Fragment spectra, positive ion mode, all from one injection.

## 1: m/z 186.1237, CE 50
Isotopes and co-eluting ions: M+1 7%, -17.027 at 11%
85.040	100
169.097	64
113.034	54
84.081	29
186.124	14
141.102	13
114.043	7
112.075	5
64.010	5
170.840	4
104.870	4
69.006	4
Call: The ion is C8H16N3O2+. Class: Carboxylic acids and derivatives. Estimated probability 0.99. Retention time: 497 s.
Peaks:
84.081 C5H10N+
85.040 C3H5N2O+
112.075 C6H10NO+
113.034 C4H5N2O2+
141.102 C7H13N2O+
169.097 C8H13N2O2+
186.124 C8H16N3O2+ precursor
Ranked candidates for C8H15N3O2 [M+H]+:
NCCCCC1NC(=O)CNC1=O: 0.34
not listed: 0.66

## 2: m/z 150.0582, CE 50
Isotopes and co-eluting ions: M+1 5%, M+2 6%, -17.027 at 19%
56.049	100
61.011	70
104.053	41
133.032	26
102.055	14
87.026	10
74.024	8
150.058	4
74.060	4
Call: C5H11NO2S, seen as [M+H]+. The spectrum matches Methionine, CSCCC(N)C(=O)O (MSI level 2). Retention time: 492 s.
Peaks:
56.049 C3H6N+
61.011 C2H5S+
74.024 C2H4NO2+
74.060 C3H8NO+
87.026 C4H7S+
102.055 C4H8NO2+
104.053 C4H10NS+
133.032 C5H9O2S+
150.058 C5H12NO2S+ precursor

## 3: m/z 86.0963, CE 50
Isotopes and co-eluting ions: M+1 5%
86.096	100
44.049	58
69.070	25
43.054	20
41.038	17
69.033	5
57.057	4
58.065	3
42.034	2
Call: The ion is C5H12N+. Estimated probability 1.00. Retention time: 496 s.
Peaks:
41.038 C3H5+
42.034 C2H4N+
43.054 C3H7+
44.049 C2H6N+
58.065 C3H8N+
69.070 C5H9+
86.096 C5H12N+ precursor

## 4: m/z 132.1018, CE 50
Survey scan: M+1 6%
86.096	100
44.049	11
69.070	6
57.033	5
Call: C6H13NO2, [M+H]+: Leucine or an isomer (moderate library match). C(C)(C)CC(N)C(=O)O Alternative with the same formula: Norleucine (CCCCC(N)C(=O)O). Retention time: 493 s.
Peaks:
44.049 C2H6N+
69.070 C5H9+
86.096 C5H12N+

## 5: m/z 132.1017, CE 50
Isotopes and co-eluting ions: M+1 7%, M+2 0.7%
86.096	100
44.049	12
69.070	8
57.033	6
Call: [M+H]+ of C6H13NO2. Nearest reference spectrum Leucine, CC(C)CC(N)C(=O)O; the fit is partial, so an isomer is as likely. The isomer Norleucine (CCCCC(N)C(=O)O) fits about as well. (Organic acids and derivatives / Carboxylic acids and derivatives). Retention time: 497 s.
Peaks:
44.049 C2H6N+
69.070 C5H9+
86.096 C5H12N+

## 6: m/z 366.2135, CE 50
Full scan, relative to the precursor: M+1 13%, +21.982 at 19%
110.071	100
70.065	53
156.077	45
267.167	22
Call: Likely formula C17H27N5O4 ([M+H]+, ion C17H28N5O4+). Estimated probability 0.98. Retention time: 493 s.
Peaks:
70.065 C4H8N+
110.071 C5H8N3+
156.077 C6H10N3O2+

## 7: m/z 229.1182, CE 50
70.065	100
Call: Likely formula C10H16N2O4 ([M+H]+, ion C10H17N2O4+). Class: Carboxylic acids and derivatives. Estimated probability 0.93. Retention time: 493 s.
Peaks:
70.065 C4H8N+

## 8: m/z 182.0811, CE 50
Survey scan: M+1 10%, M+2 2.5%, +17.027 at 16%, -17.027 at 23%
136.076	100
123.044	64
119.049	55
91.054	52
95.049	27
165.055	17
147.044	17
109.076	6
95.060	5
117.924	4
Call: C9H11NO3, seen as [M+H]+. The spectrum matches Tyrosine, O=C(O)C(N)Cc1ccc(O)cc1 (MSI level 2). Regioisomers cannot be ruled out by MS2. Belongs to Carboxylic acids and derivatives. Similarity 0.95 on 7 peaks. Retention time: 493 s.
Peaks:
91.054 C7H7+
95.049 C6H7O+
119.049 C8H7O+
123.044 C7H7O2+
136.076 C8H10NO+
147.044 C9H7O2+
165.055 C9H9O3+

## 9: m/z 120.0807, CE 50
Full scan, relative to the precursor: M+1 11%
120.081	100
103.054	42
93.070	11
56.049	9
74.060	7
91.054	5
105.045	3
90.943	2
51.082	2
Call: The ion is C8H10N+. Possibly formed in the source. Estimated probability 1.00. Retention time: 494 s.
Peaks:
56.049 C3H6N+
91.054 C7H7+
93.070 C7H9+
103.054 C8H7+
120.081 C8H10N+ precursor

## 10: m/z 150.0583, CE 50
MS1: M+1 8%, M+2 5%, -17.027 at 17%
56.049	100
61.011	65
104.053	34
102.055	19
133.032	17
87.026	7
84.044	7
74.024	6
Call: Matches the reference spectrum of Methionine. Formula C5H11NO2S, ion [M+H]+, structure CSCCC(N)C(=O)O. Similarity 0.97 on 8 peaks. Retention time: 497 s.
Peaks:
56.049 C3H6N+
61.011 C2H5S+
74.024 C2H4NO2+
84.044 C4H6NO+
87.026 C4H7S+
102.055 C4H8NO2+
104.053 C4H10NS+
133.032 C5H9O2S+

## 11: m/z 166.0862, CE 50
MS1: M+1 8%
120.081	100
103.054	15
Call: C9H11NO2, seen as [M+H]+. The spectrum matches Phenylalanine, NC(Cc1ccccc1)C(=O)O (MSI level 2). Retention time: 496 s.
Peaks:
103.054 C8H7+
120.081 C8H10N+

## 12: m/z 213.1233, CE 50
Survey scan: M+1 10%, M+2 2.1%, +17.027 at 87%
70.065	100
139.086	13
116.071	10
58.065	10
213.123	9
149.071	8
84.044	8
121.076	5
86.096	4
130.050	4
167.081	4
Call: The ion is C10H17N2O3+. Class: Carboxylic acids and derivatives. Estimated probability 1.00. Retention time: 492 s.
Peaks:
58.065 C3H8N+
70.065 C4H8N+
84.044 C4H6NO+
86.096 C5H12N+
116.071 C5H10NO2+
121.076 C7H9N2+
139.086 C7H11N2O+
149.071 C8H9N2O+
213.123 C10H17N2O3+ precursor

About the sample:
Organism or sample type: Escherichia coli
Acquired on: Thermo Orbitrap Exploris 240
Sample: strain: clinical isolate; time: 2 h; material: culture supernatant; dose: 4x MIC
Data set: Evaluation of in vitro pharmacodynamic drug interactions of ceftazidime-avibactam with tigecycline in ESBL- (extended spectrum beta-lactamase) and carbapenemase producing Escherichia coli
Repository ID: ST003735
